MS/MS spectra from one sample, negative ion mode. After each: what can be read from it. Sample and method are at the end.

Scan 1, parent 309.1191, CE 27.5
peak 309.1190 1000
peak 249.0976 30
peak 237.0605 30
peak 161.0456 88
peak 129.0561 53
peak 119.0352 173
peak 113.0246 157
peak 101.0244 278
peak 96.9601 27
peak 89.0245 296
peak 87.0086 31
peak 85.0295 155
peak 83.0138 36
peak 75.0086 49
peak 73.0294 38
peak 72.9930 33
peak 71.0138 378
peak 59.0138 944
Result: Ion formula C12H21O9-; adduct and structure open. (p = 1.00).
Peaks: 309.1190 = C12H21O9- precursor | 161.0456 = C6H9O5- | 129.0561 = C6H9O3- | 119.0352 = C4H7O4- | 113.0246 = C5H5O3- | 101.0244 = C4H5O3- | 89.0245 = C3H5O3- | 85.0295 = C4H5O2- | 75.0086 = C2H3O3- | 73.0294 = C3H5O2- | 71.0138 = C3H3O2- | 59.0138 = C2H3O2-

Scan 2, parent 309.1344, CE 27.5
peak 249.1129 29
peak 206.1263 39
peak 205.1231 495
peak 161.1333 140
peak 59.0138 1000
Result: C16H21O6-; most likely C16H22O6 as [M-H]-. No structure assigned. (p = 0.99).
Peaks: 205.1231 = C13H17O2- | 161.1333 = C12H17- | 59.0138 = C2H3O2-

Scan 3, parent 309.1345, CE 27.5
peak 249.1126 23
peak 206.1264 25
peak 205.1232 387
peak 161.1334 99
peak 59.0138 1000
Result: C16H21O6-; most likely C16H22O6 as [M-H]-. No structure assigned. (p = 0.99).
Peaks: 205.1232 = C13H17O2- | 161.1334 = C12H17- | 59.0138 = C2H3O2-

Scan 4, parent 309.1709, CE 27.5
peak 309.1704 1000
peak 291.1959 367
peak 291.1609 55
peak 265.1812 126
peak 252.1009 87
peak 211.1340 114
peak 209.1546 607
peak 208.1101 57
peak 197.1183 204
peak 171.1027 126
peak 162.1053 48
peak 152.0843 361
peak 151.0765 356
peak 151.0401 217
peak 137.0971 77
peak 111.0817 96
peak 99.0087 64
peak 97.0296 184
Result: C17H25O5-; most likely C17H26O5 as [M-H]-. No structure assigned. (p = 0.94).
Peaks: 309.1704 = C17H25O5- precursor | 291.1609 = C17H23O4- | 265.1812 = C16H25O3- | 252.1009 = C13H16O5-• | 211.1340 = C12H19O3- | 209.1546 = C13H21O2- | 197.1183 = C11H17O3- | 171.1027 = C9H15O3- | 152.0843 = C9H12O2-• | 151.0765 = C9H11O2- | 151.0401 = C8H7O3- | 137.0971 = C9H13O- | 111.0817 = C7H11O- | 99.0087 = C4H3O3- | 97.0296 = C5H5O2-

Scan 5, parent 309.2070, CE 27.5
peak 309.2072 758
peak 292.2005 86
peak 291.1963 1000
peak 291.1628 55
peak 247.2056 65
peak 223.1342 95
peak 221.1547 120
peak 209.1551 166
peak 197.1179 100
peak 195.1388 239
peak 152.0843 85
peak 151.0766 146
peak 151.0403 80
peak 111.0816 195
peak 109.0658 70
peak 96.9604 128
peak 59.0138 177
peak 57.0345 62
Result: Ion formula C18H29O4-; adduct and structure open. (p = 1.00).
Peaks: 309.2072 = C18H29O4- precursor | 291.1963 = C18H27O3- | 223.1342 = C13H19O3- | 221.1547 = C14H21O2- | 209.1551 = C13H21O2- | 197.1179 = C11H17O3- | 195.1388 = C12H19O2- | 151.0766 = C9H11O2- | 151.0403 = C8H7O3- | 111.0816 = C7H11O- | 109.0658 = C7H9O- | 59.0138 = C2H3O2- | 57.0345 = C3H5O-

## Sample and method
Study organism: Calliandra haematocephala
Mass spectrometer: Q Exactive
Data set: Reference metabolome of Calliandra haematocephala, several tissues, redundant spectra removed
